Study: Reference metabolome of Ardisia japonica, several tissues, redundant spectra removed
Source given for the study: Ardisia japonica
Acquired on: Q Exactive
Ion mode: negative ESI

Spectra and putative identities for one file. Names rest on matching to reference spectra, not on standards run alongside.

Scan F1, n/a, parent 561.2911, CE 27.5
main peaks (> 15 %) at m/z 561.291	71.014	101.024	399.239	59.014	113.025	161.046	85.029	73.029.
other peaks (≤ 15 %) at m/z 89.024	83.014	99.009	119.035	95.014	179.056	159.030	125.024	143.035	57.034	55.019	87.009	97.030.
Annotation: Ion formula C27H45O12-; adduct and structure open.
Assigned peaks: 561.291 = precursor | 399.239 = C21H35O7- (loss of C6H10O5) | 179.056 = C6H11O6- | 161.046 = C6H9O5- | 159.030 = C6H7O5- | 143.035 = C6H7O4- | 125.024 = C6H5O3- | 119.035 = C4H7O4- | 113.025 = C5H5O3- | 101.024 = C4H5O3- | 99.009 = C4H3O3- | 97.030 = C5H5O2- | 95.014 = C5H3O2- | 89.024 = C3H5O3- | 87.009 = C3H3O3- | 85.029 = C4H5O2- | 83.014 = C4H3O2- | 73.029 = C3H5O2- | 71.014 = C3H3O2- | 59.014 = C2H3O2- | 57.034 = C3H5O- | 55.019 = C3H3O-

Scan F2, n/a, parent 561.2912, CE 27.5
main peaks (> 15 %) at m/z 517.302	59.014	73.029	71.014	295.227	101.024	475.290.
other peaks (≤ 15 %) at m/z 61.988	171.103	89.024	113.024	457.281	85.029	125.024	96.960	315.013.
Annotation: Ion formula C27H45O12-; adduct and structure open.
Assigned peaks: 517.302 = C26H45O10- (loss of CO2) | 457.281 = C24H41O8- (loss of C3H4O4) | 295.227 = C18H31O3- | 171.103 = C9H15O3- | 125.024 = C6H5O3- | 113.024 = C5H5O3- | 101.024 = C4H5O3- | 89.024 = C3H5O3- | 85.029 = C4H5O2- | 73.029 = C3H5O2- | 71.014 = C3H3O2- | 59.014 = C2H3O2-

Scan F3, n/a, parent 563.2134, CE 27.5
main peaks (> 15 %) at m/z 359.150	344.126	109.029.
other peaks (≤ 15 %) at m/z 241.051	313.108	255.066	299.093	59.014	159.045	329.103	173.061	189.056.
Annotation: Ion C28H35O12-, likely [M-H]- of C28H36O12; structure open.
Assigned peaks: 359.150 = C20H23O6- | 344.126 = C19H20O6-• | 329.103 = C18H17O6- | 313.108 = C18H17O5- | 299.093 = C17H15O5- | 255.066 = C15H11O4- | 241.051 = C14H9O4- | 189.056 = C11H9O3- | 173.061 = C11H9O2- | 159.045 = C10H7O2- | 109.029 = C6H5O2- | 59.014 = C2H3O2-

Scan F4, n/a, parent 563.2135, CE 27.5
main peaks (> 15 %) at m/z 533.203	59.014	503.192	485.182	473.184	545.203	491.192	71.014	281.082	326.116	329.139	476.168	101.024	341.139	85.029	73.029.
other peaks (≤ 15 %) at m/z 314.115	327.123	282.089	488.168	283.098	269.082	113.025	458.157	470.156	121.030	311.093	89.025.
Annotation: Ion formula C28H35O12-; adduct and structure open.
Assigned peaks: 545.203 = C28H33O11- (loss of H2O) | 533.203 = C27H33O11- (loss of CH2O) | 503.192 = C26H31O10- (loss of C2H4O2) | 491.192 = C25H31O10- (loss of C3H4O2) | 488.168 = C25H28O10-• | 485.182 = C26H29O9- (loss of C2H6O3) | 476.168 = C24H28O10-• | 458.157 = C24H26O9-• | 341.139 = C20H21O5- | 329.139 = C19H21O5- | 327.123 = C19H19O5- | 326.116 = C19H18O5-• | 314.115 = C18H18O5-• | 311.093 = C18H15O5- | 283.098 = C17H15O4- | 282.089 = C17H14O4-• | 281.082 = C17H13O4- | 269.082 = C16H13O4- | 121.030 = C7H5O2- | 113.025 = C5H5O3- | 101.024 = C4H5O3- | 89.025 = C3H5O3- | 85.029 = C4H5O2- | 73.029 = C3H5O2- | 71.014 = C3H3O2- | 59.014 = C2H3O2-

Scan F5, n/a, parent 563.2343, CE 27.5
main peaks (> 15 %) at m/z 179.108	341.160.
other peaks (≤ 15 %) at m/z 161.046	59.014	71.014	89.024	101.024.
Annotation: Ion formula C25H39O14-; adduct and structure open. Likely class: Organooxygen compounds.
Assigned peaks: 341.160 = C17H25O7- | 179.108 = C11H15O2- | 161.046 = C6H9O5- | 101.024 = C4H5O3- | 89.024 = C3H5O3- | 71.014 = C3H3O2- | 59.014 = C2H3O2-

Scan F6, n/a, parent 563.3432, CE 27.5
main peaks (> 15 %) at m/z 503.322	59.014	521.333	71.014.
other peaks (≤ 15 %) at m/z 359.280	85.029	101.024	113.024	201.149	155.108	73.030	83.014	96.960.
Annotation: Ion formula C28H51O11-; adduct and structure open.
Assigned peaks: 521.333 = C26H49O10- (loss of C2H2O) | 503.322 = C26H47O9- (loss of C2H4O2) | 359.280 = C20H39O5- | 201.149 = C11H21O3- | 155.108 = C9H15O2- | 113.024 = C5H5O3- | 101.024 = C4H5O3- | 85.029 = C4H5O2- | 83.014 = C4H3O2- | 73.030 = C3H5O2- | 71.014 = C3H3O2- | 59.014 = C2H3O2-

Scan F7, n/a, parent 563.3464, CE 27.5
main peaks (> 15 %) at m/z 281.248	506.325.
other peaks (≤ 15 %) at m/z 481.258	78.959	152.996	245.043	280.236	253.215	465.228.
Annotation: Ion C27H52N2O8P-, likely [M-H]- of C27H53N2O8P; structure open.
Ranked candidates for C27H53N2O8P [M-H]-: CCCCCCCCC=CCCCCCCCC(=O)OCC(COP(=O)(O)OCCN(C)C)OC(=O)NC (in silico), p=0.13 | other, p=0.87
Assigned peaks: 506.325 = C25H49NO7P- (loss of C2H3NO) | 281.248 = C18H33O2- | 245.043 = C6H14O8P- | 152.996 = C3H6O5P- | 78.959 = O3P-

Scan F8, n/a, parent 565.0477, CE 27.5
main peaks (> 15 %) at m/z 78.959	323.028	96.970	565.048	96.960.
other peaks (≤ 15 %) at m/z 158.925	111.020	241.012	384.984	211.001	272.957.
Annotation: C15H24N2O17P2, seen as [M-H]-. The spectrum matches Uridine diphosphate glucose, O=c1[nH]c(=O)ccn1C1OC(COP(=O)(O)OP(=O)(O)OC2OC(CO)C(O)C(O)C2O)C(O)C1O (MSI level 2). A positional isomer or stereoisomer could give the same spectrum. Belongs to Nucleosides, nucleotides, and analogues > Pyrimidine nucleotides.
Assigned peaks: 565.048 = precursor | 384.984 = C9H11N2O11P2- (loss of C6H12O6) | 323.028 = C9H12N2O9P- | 272.957 = C5H7O9P2- | 241.012 = C6H10O8P- | 211.001 = C5H8O7P- | 111.020 = C4H3N2O2- | 96.970 = H2O4P- | 78.959 = O3P-

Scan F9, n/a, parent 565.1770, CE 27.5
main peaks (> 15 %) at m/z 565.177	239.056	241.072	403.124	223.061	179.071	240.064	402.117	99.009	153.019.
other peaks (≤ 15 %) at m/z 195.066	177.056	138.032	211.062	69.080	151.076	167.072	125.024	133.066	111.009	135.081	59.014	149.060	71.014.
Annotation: Ion formula C23H33O16-; adduct and structure open.
Assigned peaks: 565.177 = precursor | 403.124 = C17H23O11- (loss of C6H10O5) | 402.117 = C17H22O11-• | 241.072 = C11H13O6- | 240.064 = C11H12O6-• | 239.056 = C11H11O6- | 223.061 = C11H11O5- | 211.062 = C10H11O5- | 195.066 = C10H11O4- | 179.071 = C10H11O3- | 177.056 = C10H9O3- | 167.072 = C9H11O3- | 153.019 = C7H5O4- | 151.076 = C9H11O2- | 149.060 = C9H9O2- | 138.032 = C7H6O3-• | 135.081 = C9H11O- | 133.066 = C9H9O- | 125.024 = C6H5O3- | 111.009 = C5H3O3- | 99.009 = C4H3O3- | 71.014 = C3H3O2- | 59.014 = C2H3O2-

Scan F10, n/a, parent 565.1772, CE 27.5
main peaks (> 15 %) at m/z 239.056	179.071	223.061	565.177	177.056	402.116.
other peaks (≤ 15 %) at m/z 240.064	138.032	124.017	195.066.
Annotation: Ion formula C23H33O16-; adduct and structure open.
Assigned peaks: 565.177 = precursor | 402.116 = C17H22O11-• | 239.056 = C11H11O6- | 223.061 = C11H11O5- | 195.066 = C10H11O4- | 179.071 = C10H11O3- | 177.056 = C10H9O3-

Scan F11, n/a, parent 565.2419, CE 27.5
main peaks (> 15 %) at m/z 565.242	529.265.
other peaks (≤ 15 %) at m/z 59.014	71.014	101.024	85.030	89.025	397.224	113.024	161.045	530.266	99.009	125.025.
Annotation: Ion C26H42ClO11-, likely [M+Cl]- of C26H42O11; structure open.
Assigned peaks: 565.242 = precursor | 529.265 = C26H41O11- (loss of HCl) | 397.224 = C21H33O7- (loss of C5H9ClO4) | 161.045 = C6H9O5- | 125.025 = C6H5O3- | 113.024 = C5H5O3- | 101.024 = C4H5O3- | 99.009 = C4H3O3- | 89.025 = C3H5O3- | 85.030 = C4H5O2- | 71.014 = C3H3O2- | 59.014 = C2H3O2-

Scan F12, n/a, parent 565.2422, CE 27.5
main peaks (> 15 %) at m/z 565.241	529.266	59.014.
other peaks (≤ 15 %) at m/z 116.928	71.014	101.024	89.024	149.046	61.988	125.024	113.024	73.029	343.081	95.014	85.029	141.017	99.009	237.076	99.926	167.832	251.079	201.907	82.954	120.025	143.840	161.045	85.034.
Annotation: Ion formula C26H42ClO11-; adduct and structure open.
Assigned peaks: 565.241 = precursor | 529.266 = C26H41O11- (loss of HCl) | 343.081 = C12H20ClO9- | 161.045 = C6H9O5- | 149.046 = C5H9O5- | 125.024 = C6H5O3- | 113.024 = C5H5O3- | 101.024 = C4H5O3- | 99.009 = C4H3O3- | 95.014 = C5H3O2- | 89.024 = C3H5O3- | 85.029 = C4H5O2- | 82.954 = ClO3- | 73.029 = C3H5O2- | 71.014 = C3H3O2- | 59.014 = C2H3O2-
